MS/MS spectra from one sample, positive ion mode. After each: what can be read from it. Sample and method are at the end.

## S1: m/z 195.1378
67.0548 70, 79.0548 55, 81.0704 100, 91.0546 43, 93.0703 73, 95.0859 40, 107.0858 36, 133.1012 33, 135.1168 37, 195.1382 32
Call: Ion formula C12H19O2+; adduct and structure open. Observed at 2.7 min.
Fragment ions: 67.0548 C5H7+ loss of C7H12O2; 79.0548 C6H7+ loss of C6H12O2; 81.0704 C6H9+ loss of C6H10O2; 91.0546 C7H7+ loss of C5H12O2; 93.0703 C7H9+ loss of C5H10O2; 95.0859 C7H11+ loss of C5H8O2; 107.0858 C8H11+ loss of C4H8O2; 133.1012 C10H13+ loss of C2H6O2; 135.1168 C10H15+ loss of C2H4O2; 195.1382 C12H19O2+ precursor

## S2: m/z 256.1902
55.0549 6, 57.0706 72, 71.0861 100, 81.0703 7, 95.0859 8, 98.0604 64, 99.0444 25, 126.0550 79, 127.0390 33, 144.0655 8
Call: Ion formula C14H26NO3+; adduct and structure open. Observed at 2.7 min.
Fragment ions: 55.0549 C4H7+; 57.0706 C4H9+ loss of C10H17NO3; 71.0861 C5H11+ loss of C9H15NO3; 81.0703 C6H9+ loss of C8H17NO3; 95.0859 C7H11+ loss of C7H15NO3; 98.0604 C5H8NO+ loss of C9H18O2; 99.0444 C5H7O2+ loss of C9H19NO; 126.0550 C6H8NO2+ loss of C8H18O; 127.0390 C6H7O3+ loss of C8H19N; 144.0655 C6H10NO3+ loss of C8H16

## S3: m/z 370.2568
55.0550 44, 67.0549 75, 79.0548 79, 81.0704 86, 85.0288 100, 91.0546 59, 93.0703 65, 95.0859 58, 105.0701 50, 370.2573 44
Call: [M+H]+ of CAR 13:2;O, C20H35NO5 (rule-based lipid annotation). Observed at 2.7 min.
Fragment ions: 55.0550 C4H7+; 67.0549 C5H7+; 79.0548 C6H7+; 81.0704 C6H9+; 85.0288 C4H5O2+; 91.0546 C7H7+; 93.0703 C7H9+; 95.0859 C7H11+; 105.0701 C8H9+; 370.2573 C20H36NO5+ precursor

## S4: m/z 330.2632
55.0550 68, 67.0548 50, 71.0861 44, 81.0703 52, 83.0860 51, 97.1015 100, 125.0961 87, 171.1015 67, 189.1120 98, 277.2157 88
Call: C18H36NO4+; most likely C18H32O4 as [M+NH4]+. No structure assigned. Class: Fatty Acyls. Observed at 2.7 min.
Fragment ions: 55.0550 C4H7+; 67.0548 C5H7+; 71.0861 C5H11+; 81.0703 C6H9+; 83.0860 C6H11+; 97.1015 C7H13+; 125.0961 C8H13O+; 171.1015 C9H15O3+ loss of C9H21NO; 189.1120 C9H17O4+ loss of C9H19N; 277.2157 C18H29O2+ loss of 2 H2O + NH3

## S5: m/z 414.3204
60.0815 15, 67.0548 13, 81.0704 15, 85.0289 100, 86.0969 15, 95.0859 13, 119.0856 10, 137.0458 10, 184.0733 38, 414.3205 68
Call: Level 3: CAR 16:1;O | C23H43NO5 | [M+H]+. Observed at 2.7 min.
Fragment ions: 60.0815 C3H10N+; 67.0548 C5H7+; 81.0704 C6H9+; 85.0289 C4H5O2+; 86.0969 C5H12N+; 95.0859 C7H11+; 119.0856 C9H11+; 137.0458 C4H9O5+; 184.0733 C9H12O4+•; 414.3205 C23H44NO5+ precursor

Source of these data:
Source: Mus musculus
Acquired on: Q Exactive
Method: C8 column, positive mode, Q Exactive
Latitude and longitude as deposited: 35.19 N, 97.44 W
Treatment: carnitine
Extract: methanol-water (1:1)
Material: heart slices
Title: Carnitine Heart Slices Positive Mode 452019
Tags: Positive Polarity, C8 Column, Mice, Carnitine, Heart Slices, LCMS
